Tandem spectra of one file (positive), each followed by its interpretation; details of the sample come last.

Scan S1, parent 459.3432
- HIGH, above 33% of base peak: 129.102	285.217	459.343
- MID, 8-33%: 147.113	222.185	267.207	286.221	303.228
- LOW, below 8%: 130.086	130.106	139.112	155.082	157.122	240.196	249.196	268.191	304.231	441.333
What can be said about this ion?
Ion C24H47N2O6+, likely [M+H]+ of C24H46N2O6; structure open. tR 334 s.
Fragment ions: 459.343: precursor | 441.333: C24H45N2O5+ (loss of H2O) | 303.228: C15H31N2O4+ (loss of C9H16O2) | 285.217: C15H29N2O3+ (loss of C9H18O3) | 267.207: C15H27N2O2+ (loss of C9H20O4) | 249.196: C15H25N2O+ | 222.185: C14H24NO+ | 147.113: C6H15N2O2+ | 130.086: C6H12NO2+ | 129.102: C6H13N2O+

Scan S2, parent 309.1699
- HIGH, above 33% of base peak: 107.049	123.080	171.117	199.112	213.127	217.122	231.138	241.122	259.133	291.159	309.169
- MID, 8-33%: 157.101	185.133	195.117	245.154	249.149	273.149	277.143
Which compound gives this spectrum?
Composition C17H25O5+; not identified further. tR 350 s.
Fragment ions: 309.169: precursor | 291.159: C17H23O4+ (loss of H2O) | 277.143: C16H21O4+ (loss of CH4O) | 273.149: C17H21O3+ (loss of 2 H2O) | 259.133: C16H19O3+ (loss of CH6O2) | 249.149: C15H21O3+ (loss of C2H4O2) | 245.154: C16H21O2+ (loss of CH2O2 + H2O) | 241.122: C16H17O2+ (loss of CH8O3) | 231.138: C15H19O2+ (loss of C2H6O3) | 217.122: C14H17O2+ (loss of C3H8O3) | 213.127: C15H17O+ (loss of C2H8O4) | 199.112: C14H15O+ (loss of C3H10O4) | 195.117: C15H15+ (loss of C2H10O5) | 185.133: C14H17+ (loss of C3H8O5) | 171.117: C13H15+ (loss of C4H10O5) | 157.101: C12H13+ (loss of C5H12O5) | 123.080: C8H11O+ (loss of C9H14O4) | 107.049: C7H7O+

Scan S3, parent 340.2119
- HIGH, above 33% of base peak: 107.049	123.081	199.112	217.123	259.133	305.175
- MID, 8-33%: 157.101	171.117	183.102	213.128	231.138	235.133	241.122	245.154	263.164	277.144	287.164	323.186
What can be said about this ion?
Composition C18H30NO5+; not identified further. tR 384 s.
Fragment ions: 323.186: C18H27O5+ (loss of NH3) | 305.175: C18H25O4+ (loss of H2O + NH3) | 287.164: C18H23O3+ (loss of 2 H2O + NH3) | 277.144: C16H21O4+ (loss of C2H9NO) | 263.164: C16H23O3+ (loss of C2H7NO2) | 259.133: C16H19O3+ (loss of C2H11NO2) | 245.154: C16H21O2+ (loss of C2H9NO3) | 241.122: C16H17O2+ (loss of C2H13NO3) | 235.133: C14H19O3+ (loss of C4H11NO2) | 231.138: C15H19O2+ (loss of C3H11NO3) | 213.128: C15H17O+ (loss of C3H13NO4) | 183.102: C10H15O3+ (loss of C8H15NO2) | 171.117: C13H15+ (loss of C5H15NO5) | 157.101: C12H13+ (loss of C6H17NO5) | 123.081: C8H11O+ | 107.049: C7H7O+

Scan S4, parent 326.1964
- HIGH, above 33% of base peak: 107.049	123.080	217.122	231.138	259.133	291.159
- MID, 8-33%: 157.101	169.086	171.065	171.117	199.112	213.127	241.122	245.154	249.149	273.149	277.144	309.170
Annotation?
Composition C17H28NO5+; not identified further. tR 344 s.
Fragment ions: 309.170: C17H25O5+ (loss of NH3) | 291.159: C17H23O4+ (loss of H2O + NH3) | 277.144: C16H21O4+ (loss of CH7NO) | 273.149: C17H21O3+ (loss of 2 H2O + NH3) | 259.133: C16H19O3+ (loss of CH9NO2) | 249.149: C15H21O3+ (loss of C2H7NO2) | 245.154: C16H21O2+ (loss of CH7NO3) | 241.122: C16H17O2+ (loss of CH11NO3) | 231.138: C15H19O2+ (loss of C2H9NO3) | 217.122: C14H17O2+ (loss of C3H11NO3) | 213.127: C15H17O+ (loss of C2H11NO4) | 199.112: C14H15O+ (loss of C3H13NO4) | 171.117: C13H15+ (loss of C4H13NO5) | 171.065: C8H11O4+ (loss of C9H17NO) | 169.086: C9H13O3+ (loss of C8H15NO2) | 157.101: C12H13+ (loss of C5H15NO5) | 123.080: C8H11O+ | 107.049: C7H7O+

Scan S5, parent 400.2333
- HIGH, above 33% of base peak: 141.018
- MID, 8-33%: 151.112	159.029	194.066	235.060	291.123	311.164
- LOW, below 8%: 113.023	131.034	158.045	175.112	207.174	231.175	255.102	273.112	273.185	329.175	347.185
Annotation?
Ion C20H34NO7+, likely [M+NH4]+ of C20H30O7; structure open. tR 348 s.
Fragment ions: 347.185: C20H27O5+ (loss of 2 H2O + NH3) | 329.175: C20H25O4+ (loss of H9NO3) | 311.164: C20H23O3+ (loss of H11NO4) | 273.185: C18H25O2+ (loss of C2H9NO5) | 231.175: C16H23O+ (loss of C4H11NO6) | 207.174: C14H23O+ (loss of C6H11NO6) | 194.066: C6H12NO6+ | 175.112: C12H15O+ | 159.029: C6H7O5+ | 158.045: C6H8NO4+ | 151.112: C10H15O+ | 141.018: C6H5O4+ | 131.034: C5H7O4+ | 113.023: C5H5O3+

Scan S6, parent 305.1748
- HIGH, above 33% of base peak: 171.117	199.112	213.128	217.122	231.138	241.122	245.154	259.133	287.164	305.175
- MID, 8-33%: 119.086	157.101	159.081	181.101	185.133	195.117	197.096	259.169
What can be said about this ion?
Composition C18H25O4+; not identified further. tR 376 s.
Fragment ions: 305.175: precursor | 287.164: C18H23O3+ (loss of H2O) | 259.169: C17H23O2+ (loss of CH2O2) | 259.133: C16H19O3+ (loss of C2H6O) | 245.154: C16H21O2+ (loss of C2H4O2) | 241.122: C16H17O2+ (loss of C2H8O2) | 231.138: C15H19O2+ (loss of C3H6O2) | 217.122: C14H17O2+ (loss of C4H8O2) | 213.128: C15H17O+ (loss of C3H8O3) | 199.112: C14H15O+ (loss of C4H10O3) | 195.117: C15H15+ (loss of C3H10O4) | 185.133: C14H17+ (loss of C4H8O4) | 171.117: C13H15+ (loss of C5H10O4) | 159.081: C11H11O+ (loss of C7H14O3) | 157.101: C12H13+ (loss of C6H12O4) | 119.086: C9H11+ (loss of C9H14O4)

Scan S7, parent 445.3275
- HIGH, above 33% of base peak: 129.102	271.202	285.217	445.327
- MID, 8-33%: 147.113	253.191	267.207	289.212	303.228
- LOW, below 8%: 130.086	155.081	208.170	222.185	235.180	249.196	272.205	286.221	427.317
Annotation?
Ion C23H45N2O6+, likely [M+H]+ of C23H44N2O6; structure open. tR 312 s.
Fragment ions: 445.327: precursor | 427.317: C23H43N2O5+ (loss of H2O) | 303.228: C15H31N2O4+ (loss of C8H14O2) | 289.212: C14H29N2O4+ (loss of C9H16O2) | 285.217: C15H29N2O3+ (loss of C8H16O3) | 271.202: C14H27N2O3+ (loss of C9H18O3) | 267.207: C15H27N2O2+ (loss of C8H18O4) | 253.191: C14H25N2O2+ (loss of C9H20O4) | 235.180: C14H23N2O+ | 222.185: C14H24NO+ | 208.170: C13H22NO+ | 155.081: C7H11N2O2+ | 147.113: C6H15N2O2+ | 130.086: C6H12NO2+ | 129.102: C6H13N2O+

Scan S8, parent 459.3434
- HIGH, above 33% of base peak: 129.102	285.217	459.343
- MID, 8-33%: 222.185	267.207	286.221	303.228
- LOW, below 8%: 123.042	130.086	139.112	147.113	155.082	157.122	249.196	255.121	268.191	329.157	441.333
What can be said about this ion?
Ion C24H47N2O6+, likely [M+H]+ of C24H46N2O6; structure open. tR 339 s.
Fragment ions: 459.343: precursor | 303.228: C15H31N2O4+ (loss of C9H16O2) | 285.217: C15H29N2O3+ (loss of C9H18O3) | 267.207: C15H27N2O2+ (loss of C9H20O4) | 249.196: C15H25N2O+ | 222.185: C14H24NO+ | 147.113: C6H15N2O2+ | 139.112: C9H15O+ | 130.086: C6H12NO2+ | 129.102: C6H13N2O+

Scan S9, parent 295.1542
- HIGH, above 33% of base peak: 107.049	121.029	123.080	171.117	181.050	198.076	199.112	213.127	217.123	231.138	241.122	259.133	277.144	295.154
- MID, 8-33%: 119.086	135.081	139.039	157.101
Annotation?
Ion C16H23O5+, likely [M+H]+ of C16H22O5; structure open. tR 309 s.
Fragment ions: 295.154: precursor | 277.144: C16H21O4+ (loss of H2O) | 259.133: C16H19O3+ (loss of 2 H2O) | 241.122: C16H17O2+ (loss of 3 H2O) | 231.138: C15H19O2+ (loss of CH2O2 + H2O) | 217.123: C14H17O2+ (loss of C2H6O3) | 213.127: C15H17O+ (loss of CH6O4) | 199.112: C14H15O+ (loss of C2H8O4) | 181.050: C9H9O4+ (loss of C7H14O) | 171.117: C13H15+ (loss of C3H8O5) | 157.101: C12H13+ (loss of C4H10O5) | 139.039: C7H7O3+ (loss of C9H16O2) | 135.081: C9H11O+ (loss of C7H12O4) | 123.080: C8H11O+ (loss of C8H12O4) | 121.029: C7H5O2+ (loss of C9H18O3) | 119.086: C9H11+ (loss of C7H12O5) | 107.049: C7H7O+ (loss of C9H16O4)

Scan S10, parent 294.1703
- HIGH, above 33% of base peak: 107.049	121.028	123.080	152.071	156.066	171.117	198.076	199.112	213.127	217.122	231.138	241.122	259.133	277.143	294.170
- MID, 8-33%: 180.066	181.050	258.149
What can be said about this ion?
Composition C16H24NO4+; not identified further. tR 317 s.
Fragment ions: 294.170: precursor | 277.143: C16H21O4+ (loss of NH3) | 259.133: C16H19O3+ (loss of H2O + NH3) | 258.149: C16H20NO2+ (loss of 2 H2O) | 241.122: C16H17O2+ (loss of 2 H2O + NH3) | 231.138: C15H19O2+ (loss of CH5NO2) | 217.122: C14H17O2+ (loss of C2H7NO2) | 213.127: C15H17O+ (loss of CH7NO3) | 199.112: C14H15O+ (loss of C2H9NO3) | 198.076: C9H12NO4+ (loss of C7H12) | 181.050: C9H9O4+ (loss of C7H15N) | 180.066: C9H10NO3+ (loss of C7H14O) | 171.117: C13H15+ (loss of C3H9NO4) | 156.066: C7H10NO3+ (loss of C9H14O) | 152.071: C8H10NO2+ (loss of C8H14O2) | 123.080: C8H11O+ (loss of C8H13NO3) | 121.028: C7H5O2+ (loss of C9H19NO2) | 107.049: C7H7O+ (loss of C9H17NO3)

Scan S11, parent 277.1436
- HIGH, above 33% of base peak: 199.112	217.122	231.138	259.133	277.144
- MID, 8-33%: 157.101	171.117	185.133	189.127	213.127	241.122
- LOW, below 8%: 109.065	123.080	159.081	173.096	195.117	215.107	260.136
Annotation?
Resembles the [M+H]+ spectrum of 14-Hydroxy-Parthenolide (C=C1C(=O)OC2C1CCC(CO)=CCCC1(C)OC21, m/z 265.1434); the precursor differs by +C. Likely C16H20O4, observed as [M+H]+. Treat the relationship as a lead only. tR 377 s.
Fragment ions: 277.144: precursor | 259.133: C16H19O3+ (loss of H2O) | 241.122: C16H17O2+ (loss of 2 H2O) | 231.138: C15H19O2+ (loss of CH2O2) | 217.122: C14H17O2+ (loss of C2H4O2) | 213.127: C15H17O+ (loss of CH2O2 + H2O) | 199.112: C14H15O+ (loss of C2H6O3) | 195.117: C15H15+ (loss of CH6O4) | 189.127: C13H17O+ (loss of C3H4O3) | 185.133: C14H17+ (loss of C2H4O4) | 173.096: C12H13O+ (loss of C4H8O3) | 171.117: C13H15+ (loss of C3H6O4) | 159.081: C11H11O+ (loss of C5H10O3) | 157.101: C12H13+ (loss of C4H8O4) | 109.065: C7H9O+ (loss of C9H12O3)

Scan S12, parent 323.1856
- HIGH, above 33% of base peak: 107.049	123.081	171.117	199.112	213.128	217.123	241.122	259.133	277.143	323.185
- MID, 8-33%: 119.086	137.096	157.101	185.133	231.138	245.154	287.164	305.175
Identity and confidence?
Composition C18H27O5+; not identified further. tR 387 s.
Fragment ions: 323.185: precursor | 305.175: C18H25O4+ (loss of H2O) | 287.164: C18H23O3+ (loss of 2 H2O) | 277.143: C16H21O4+ (loss of C2H6O) | 259.133: C16H19O3+ (loss of C2H8O2) | 245.154: C16H21O2+ (loss of C2H6O3) | 241.122: C16H17O2+ (loss of C2H10O3) | 231.138: C15H19O2+ (loss of C3H8O3) | 217.123: C14H17O2+ (loss of C4H10O3) | 213.128: C15H17O+ (loss of C3H10O4) | 185.133: C14H17+ (loss of C4H10O5) | 171.117: C13H15+ (loss of C5H12O5) | 157.101: C12H13+ (loss of C6H14O5) | 137.096: C9H13O+ (loss of C9H14O4) | 123.081: C8H11O+ | 119.086: C9H11+ | 107.049: C7H7O+

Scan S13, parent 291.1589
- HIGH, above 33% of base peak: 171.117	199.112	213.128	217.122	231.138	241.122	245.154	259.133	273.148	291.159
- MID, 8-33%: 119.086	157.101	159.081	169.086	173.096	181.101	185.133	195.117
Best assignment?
Composition C17H23O4+; not identified further. tR 346 s.
Fragment ions: 291.159: precursor | 273.148: C17H21O3+ (loss of H2O) | 259.133: C16H19O3+ (loss of CH4O) | 245.154: C16H21O2+ (loss of CH2O2) | 241.122: C16H17O2+ (loss of CH6O2) | 231.138: C15H19O2+ (loss of C2H4O2) | 217.122: C14H17O2+ (loss of C3H6O2) | 213.128: C15H17O+ (loss of C2H6O3) | 199.112: C14H15O+ (loss of C3H8O3) | 195.117: C15H15+ (loss of C2H8O4) | 185.133: C14H17+ (loss of C3H6O4) | 181.101: C14H13+ (loss of C3H10O4) | 173.096: C12H13O+ (loss of C5H10O3) | 171.117: C13H15+ (loss of C4H8O4) | 169.086: C9H13O3+ (loss of C8H10O) | 159.081: C11H11O+ (loss of C6H12O3) | 157.101: C12H13+ (loss of C5H10O4) | 119.086: C9H11+ (loss of C8H12O4)

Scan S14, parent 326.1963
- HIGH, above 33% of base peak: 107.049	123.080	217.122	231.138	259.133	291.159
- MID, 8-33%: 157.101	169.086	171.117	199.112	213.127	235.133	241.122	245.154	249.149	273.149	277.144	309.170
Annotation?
Composition C17H28NO5+; not identified further. tR 349 s.
Fragment ions: 309.170: C17H25O5+ (loss of NH3) | 291.159: C17H23O4+ (loss of H2O + NH3) | 277.144: C16H21O4+ (loss of CH7NO) | 273.149: C17H21O3+ (loss of 2 H2O + NH3) | 259.133: C16H19O3+ (loss of CH9NO2) | 249.149: C15H21O3+ (loss of C2H7NO2) | 245.154: C16H21O2+ (loss of CH7NO3) | 241.122: C16H17O2+ (loss of CH11NO3) | 235.133: C14H19O3+ (loss of C3H9NO2) | 231.138: C15H19O2+ (loss of C2H9NO3) | 217.122: C14H17O2+ (loss of C3H11NO3) | 213.127: C15H17O+ (loss of C2H11NO4) | 199.112: C14H15O+ (loss of C3H13NO4) | 171.117: C13H15+ (loss of C4H13NO5) | 169.086: C9H13O3+ (loss of C8H15NO2) | 157.101: C12H13+ (loss of C5H15NO5) | 123.080: C8H11O+ | 107.049: C7H7O+

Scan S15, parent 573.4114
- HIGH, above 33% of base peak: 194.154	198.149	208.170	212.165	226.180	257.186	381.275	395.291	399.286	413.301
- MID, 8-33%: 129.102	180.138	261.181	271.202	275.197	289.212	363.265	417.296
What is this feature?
Ion C30H57N2O8+, likely [M+H]+ of C30H56N2O8; structure open. tR 420 s.
Candidates for C30H56N2O8 [M+H]+, with the chance of each: 16% Dudomycin A, CC(C)CCC(O)CC(=O)NCCCCC(NC(=O)CC(CCC(C)C)OC(=O)CC(O)CCC(C)C)C(=O)O | 84% none of these
Fragment ions: 417.296: C21H41N2O6+ (loss of C9H16O2) | 413.301: C22H41N2O5+ (loss of C8H16O3) | 399.286: C21H39N2O5+ (loss of C9H18O3) | 395.291: C22H39N2O4+ (loss of C8H18O4) | 381.275: C21H37N2O4+ (loss of C9H20O4) | 289.212: C14H29N2O4+ | 275.197: C13H27N2O4+ | 271.202: C14H27N2O3+ | 261.181: C12H25N2O4+ | 257.186: C13H25N2O3+ | 226.180: C13H24NO2+ | 212.165: C12H22NO2+ | 208.170: C13H22NO+ | 198.149: C11H20NO2+ | 194.154: C12H20NO+ | 180.138: C11H18NO+ | 129.102: C6H13N2O+

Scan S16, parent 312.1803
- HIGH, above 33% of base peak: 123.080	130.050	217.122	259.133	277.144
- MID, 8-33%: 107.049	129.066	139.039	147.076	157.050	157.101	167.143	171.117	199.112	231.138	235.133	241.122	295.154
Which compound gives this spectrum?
Composition C16H26NO5+; not identified further. tR 305 s.
Fragment ions: 295.154: C16H23O5+ (loss of NH3) | 277.144: C16H21O4+ (loss of H2O + NH3) | 259.133: C16H19O3+ (loss of 2 H2O + NH3) | 241.122: C16H17O2+ (loss of H9NO3) | 235.133: C14H19O3+ (loss of C2H7NO2) | 231.138: C15H19O2+ (loss of CH7NO3) | 217.122: C14H17O2+ (loss of C2H9NO3) | 199.112: C14H15O+ (loss of C2H11NO4) | 171.117: C13H15+ (loss of C3H11NO5) | 167.143: C11H19O+ (loss of C5H7NO4) | 157.101: C12H13+ (loss of C4H13NO5) | 157.050: C7H9O4+ (loss of C9H17NO) | 139.039: C7H7O3+ (loss of C9H19NO2) | 123.080: C8H11O+ (loss of C8H15NO4) | 107.049: C7H7O+

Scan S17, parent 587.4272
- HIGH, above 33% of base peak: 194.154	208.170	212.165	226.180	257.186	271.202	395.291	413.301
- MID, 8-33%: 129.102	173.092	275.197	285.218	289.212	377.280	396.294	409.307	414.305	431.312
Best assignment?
Ion C31H59N2O8+, likely [M+H]+ of C31H58N2O8; structure open. tR 434 s.
Fragment ions: 431.312: C22H43N2O6+ (loss of C9H16O2) | 413.301: C22H41N2O5+ (loss of C9H18O3) | 409.307: C23H41N2O4+ (loss of C8H18O4) | 395.291: C22H39N2O4+ (loss of C9H20O4) | 289.212: C14H29N2O4+ | 285.218: C15H29N2O3+ | 275.197: C13H27N2O4+ | 271.202: C14H27N2O3+ | 257.186: C13H25N2O3+ | 226.180: C13H24NO2+ | 212.165: C12H22NO2+ | 208.170: C13H22NO+ | 194.154: C12H20NO+ | 173.092: C7H13N2O3+ | 129.102: C6H13N2O+

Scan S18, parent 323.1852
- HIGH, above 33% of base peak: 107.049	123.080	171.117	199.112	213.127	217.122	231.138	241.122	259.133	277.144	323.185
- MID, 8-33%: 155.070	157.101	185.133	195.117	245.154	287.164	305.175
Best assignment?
Composition C18H27O5+; not identified further. tR 382 s.
Fragment ions: 323.185: precursor | 305.175: C18H25O4+ (loss of H2O) | 287.164: C18H23O3+ (loss of 2 H2O) | 277.144: C16H21O4+ (loss of C2H6O) | 259.133: C16H19O3+ (loss of C2H8O2) | 245.154: C16H21O2+ (loss of C2H6O3) | 241.122: C16H17O2+ (loss of C2H10O3) | 231.138: C15H19O2+ (loss of C3H8O3) | 217.122: C14H17O2+ (loss of C4H10O3) | 213.127: C15H17O+ (loss of C3H10O4) | 195.117: C15H15+ (loss of C3H12O5) | 185.133: C14H17+ (loss of C4H10O5) | 171.117: C13H15+ (loss of C5H12O5) | 157.101: C12H13+ (loss of C6H14O5) | 155.070: C8H11O3+ (loss of C10H16O2) | 123.080: C8H11O+ | 107.049: C7H7O+

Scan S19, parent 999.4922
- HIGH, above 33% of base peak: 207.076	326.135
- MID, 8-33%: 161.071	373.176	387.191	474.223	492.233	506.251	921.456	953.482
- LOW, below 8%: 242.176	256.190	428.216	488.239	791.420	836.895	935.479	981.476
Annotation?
Unknown. tR 372 s.

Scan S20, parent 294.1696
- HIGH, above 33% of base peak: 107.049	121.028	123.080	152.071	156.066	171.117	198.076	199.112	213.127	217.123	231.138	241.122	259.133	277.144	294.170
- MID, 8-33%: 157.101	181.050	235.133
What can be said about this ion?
Composition C16H24NO4+; not identified further. tR 304 s.
Fragment ions: 294.170: precursor | 277.144: C16H21O4+ (loss of NH3) | 259.133: C16H19O3+ (loss of H2O + NH3) | 241.122: C16H17O2+ (loss of 2 H2O + NH3) | 235.133: C14H19O3+ (loss of C2H5NO) | 231.138: C15H19O2+ (loss of CH5NO2) | 217.123: C14H17O2+ (loss of C2H7NO2) | 213.127: C15H17O+ (loss of CH7NO3) | 199.112: C14H15O+ (loss of C2H9NO3) | 198.076: C9H12NO4+ (loss of C7H12) | 181.050: C9H9O4+ (loss of C7H15N) | 171.117: C13H15+ (loss of C3H9NO4) | 157.101: C12H13+ (loss of C4H11NO4) | 156.066: C7H10NO3+ (loss of C9H14O) | 152.071: C8H10NO2+ (loss of C8H14O2) | 123.080: C8H11O+ (loss of C8H13NO3) | 121.028: C7H5O2+ (loss of C9H19NO2) | 107.049: C7H7O+ (loss of C9H17NO3)

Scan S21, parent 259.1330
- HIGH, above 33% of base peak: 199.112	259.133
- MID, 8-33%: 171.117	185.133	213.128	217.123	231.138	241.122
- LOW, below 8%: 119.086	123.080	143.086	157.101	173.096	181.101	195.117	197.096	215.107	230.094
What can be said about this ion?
Composition C16H19O3+; not identified further. Co-elutes with S18, which gives this ion as a fragment: possibly formed in the source. tR 379 s.
Fragment ions: 259.133: precursor | 241.122: C16H17O2+ (loss of H2O) | 231.138: C15H19O2+ (loss of CO) | 217.123: C14H17O2+ (loss of C2H2O) | 215.107: C14H15O2+ (loss of C2H4O) | 213.128: C15H17O+ (loss of CH2O2) | 199.112: C14H15O+ (loss of C2H4O2) | 197.096: C14H13O+ (loss of C2H6O2) | 195.117: C15H15+ (loss of CH2O2 + H2O) | 185.133: C14H17+ (loss of C2H2O3) | 181.101: C14H13+ (loss of C2H6O3) | 173.096: C12H13O+ (loss of C4H6O2) | 171.117: C13H15+ (loss of C3H4O3) | 157.101: C12H13+ (loss of C4H6O3) | 143.086: C11H11+ (loss of C5H8O3) | 123.080: C8H11O+ (loss of C8H8O2) | 119.086: C9H11+ (loss of C7H8O3)

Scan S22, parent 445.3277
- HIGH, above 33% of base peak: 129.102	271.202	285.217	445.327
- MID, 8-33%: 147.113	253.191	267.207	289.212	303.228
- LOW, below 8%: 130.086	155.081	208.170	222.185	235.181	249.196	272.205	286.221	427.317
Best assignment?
Ion C23H45N2O6+, likely [M+H]+ of C23H44N2O6; structure open. Likely class: Carboxylic acids and derivatives. tR 317 s.
Fragment ions: 445.327: precursor | 427.317: C23H43N2O5+ (loss of H2O) | 303.228: C15H31N2O4+ (loss of C8H14O2) | 289.212: C14H29N2O4+ (loss of C9H16O2) | 285.217: C15H29N2O3+ (loss of C8H16O3) | 271.202: C14H27N2O3+ (loss of C9H18O3) | 267.207: C15H27N2O2+ (loss of C8H18O4) | 253.191: C14H25N2O2+ (loss of C9H20O4) | 235.181: C14H23N2O+ | 222.185: C14H24NO+ | 208.170: C13H22NO+ | 147.113: C6H15N2O2+ | 130.086: C6H12NO2+ | 129.102: C6H13N2O+

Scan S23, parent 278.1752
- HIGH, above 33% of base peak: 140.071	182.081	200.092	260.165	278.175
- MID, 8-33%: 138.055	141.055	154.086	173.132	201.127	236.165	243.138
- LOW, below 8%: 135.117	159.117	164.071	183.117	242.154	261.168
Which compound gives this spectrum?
Composition C16H24NO3+; not identified further. tR 322 s.
Fragment ions: 278.175: precursor | 260.165: C16H22NO2+ (loss of H2O) | 243.138: C16H19O2+ (loss of H2O + NH3) | 242.154: C16H20NO+ (loss of 2 H2O) | 236.165: C14H22NO2+ (loss of C2H2O) | 201.127: C14H17O+ (loss of C2H7NO2) | 183.117: C14H15+ (loss of C2H9NO3) | 182.081: C9H12NO3+ (loss of C7H12) | 173.132: C13H17+ (loss of C3H7NO3) | 164.071: C9H10NO2+ (loss of C7H14O) | 159.117: C12H15+ (loss of C4H9NO3) | 154.086: C8H12NO2+ (loss of C8H12O) | 141.055: C7H9O3+ (loss of C9H15N) | 140.071: C7H10NO2+ (loss of C9H14O) | 138.055: C7H8NO2+ (loss of C9H16O) | 135.117: C10H15+ (loss of C6H9NO3)

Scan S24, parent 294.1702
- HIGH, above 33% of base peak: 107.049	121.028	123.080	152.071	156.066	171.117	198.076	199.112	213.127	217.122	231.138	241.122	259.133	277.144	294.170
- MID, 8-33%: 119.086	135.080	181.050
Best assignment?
Composition C16H24NO4+; not identified further. tR 311 s.
Fragment ions: 294.170: precursor | 277.144: C16H21O4+ (loss of NH3) | 259.133: C16H19O3+ (loss of H2O + NH3) | 241.122: C16H17O2+ (loss of 2 H2O + NH3) | 231.138: C15H19O2+ (loss of CH5NO2) | 217.122: C14H17O2+ (loss of C2H7NO2) | 213.127: C15H17O+ (loss of CH7NO3) | 199.112: C14H15O+ (loss of C2H9NO3) | 198.076: C9H12NO4+ (loss of C7H12) | 181.050: C9H9O4+ (loss of C7H15N) | 171.117: C13H15+ (loss of C3H9NO4) | 156.066: C7H10NO3+ (loss of C9H14O) | 152.071: C8H10NO2+ (loss of C8H14O2) | 135.080: C9H11O+ (loss of C7H13NO3) | 123.080: C8H11O+ (loss of C8H13NO3) | 121.028: C7H5O2+ (loss of C9H19NO2) | 119.086: C9H11+ (loss of C7H13NO4) | 107.049: C7H7O+ (loss of C9H17NO3)

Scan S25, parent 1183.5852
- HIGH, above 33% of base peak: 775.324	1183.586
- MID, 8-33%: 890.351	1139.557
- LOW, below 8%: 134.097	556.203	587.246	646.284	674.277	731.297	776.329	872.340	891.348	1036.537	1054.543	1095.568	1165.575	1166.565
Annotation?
Unknown. tR 404 s.

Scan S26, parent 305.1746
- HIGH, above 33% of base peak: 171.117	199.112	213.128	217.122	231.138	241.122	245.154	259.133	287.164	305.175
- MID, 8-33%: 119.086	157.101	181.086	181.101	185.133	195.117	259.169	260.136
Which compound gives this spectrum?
Composition C18H25O4+; not identified further. tR 381 s.
Fragment ions: 305.175: precursor | 287.164: C18H23O3+ (loss of H2O) | 259.169: C17H23O2+ (loss of CH2O2) | 259.133: C16H19O3+ (loss of C2H6O) | 245.154: C16H21O2+ (loss of C2H4O2) | 241.122: C16H17O2+ (loss of C2H8O2) | 231.138: C15H19O2+ (loss of C3H6O2) | 217.122: C14H17O2+ (loss of C4H8O2) | 213.128: C15H17O+ (loss of C3H8O3) | 199.112: C14H15O+ (loss of C4H10O3) | 195.117: C15H15+ (loss of C3H10O4) | 185.133: C14H17+ (loss of C4H8O4) | 181.086: C10H13O3+ (loss of C8H12O) | 171.117: C13H15+ (loss of C5H10O4) | 157.101: C12H13+ (loss of C6H12O4) | 119.086: C9H11+ (loss of C9H14O4)

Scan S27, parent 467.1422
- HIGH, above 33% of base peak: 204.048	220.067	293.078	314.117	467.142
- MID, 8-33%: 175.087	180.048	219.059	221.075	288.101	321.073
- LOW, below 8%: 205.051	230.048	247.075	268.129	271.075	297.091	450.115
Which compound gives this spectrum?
Ion C20H27N4O5S2+, likely [M+H]+ of C20H26N4O5S2; structure open. Likely class: Carboxylic acids and derivatives. tR 305 s.
Fragment ions: 467.142: precursor | 450.115: C20H24N3O5S2+ (loss of NH3) | 321.073: C15H17N2O2S2+ (loss of C5H10N2O3) | 314.117: C13H20N3O4S+ (loss of C7H7NOS) | 297.091: C13H17N2O4S+ (loss of C7H10N2OS) | 293.078: C14H17N2OS2+ (loss of C6H10N2O4) | 268.129: C12H18N3O4+ (loss of C8H9NOS2) | 230.048: C9H12NO4S+ | 221.075: C11H13N2OS+ | 220.067: C11H12N2OS+• | 219.059: C11H11N2OS+ | 204.048: C11H10NOS+ | 180.048: C9H10NOS+ | 175.087: C10H11N2O+

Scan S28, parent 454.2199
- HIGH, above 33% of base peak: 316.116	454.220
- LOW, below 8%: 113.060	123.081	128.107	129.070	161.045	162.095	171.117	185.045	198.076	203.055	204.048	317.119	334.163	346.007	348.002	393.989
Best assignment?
Not annotated. tR 313 s.

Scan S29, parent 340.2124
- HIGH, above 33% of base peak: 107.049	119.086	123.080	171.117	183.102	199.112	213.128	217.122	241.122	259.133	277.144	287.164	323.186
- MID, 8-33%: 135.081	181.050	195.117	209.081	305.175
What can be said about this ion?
Composition C18H30NO5+; not identified further. tR 373 s.
Fragment ions: 323.186: C18H27O5+ (loss of NH3) | 305.175: C18H25O4+ (loss of H2O + NH3) | 287.164: C18H23O3+ (loss of 2 H2O + NH3) | 277.144: C16H21O4+ (loss of C2H9NO) | 259.133: C16H19O3+ (loss of C2H11NO2) | 241.122: C16H17O2+ (loss of C2H13NO3) | 213.128: C15H17O+ (loss of C3H13NO4) | 209.081: C11H13O4+ (loss of C7H17NO) | 195.117: C15H15+ (loss of C3H15NO5) | 183.102: C10H15O3+ (loss of C8H15NO2) | 181.050: C9H9O4+ (loss of C9H21NO) | 171.117: C13H15+ (loss of C5H15NO5) | 135.081: C9H11O+ | 123.080: C8H11O+ | 119.086: C9H11+ | 107.049: C7H7O+

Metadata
Organism: Streptomyces sp.
Instrument: Q Exactive
Run details: time: 14 days; medium: ISP-2 agar; method: C18 reversed phase, positive mode DDA, Q Exactive; extract: methanol; material: culture extract
Study: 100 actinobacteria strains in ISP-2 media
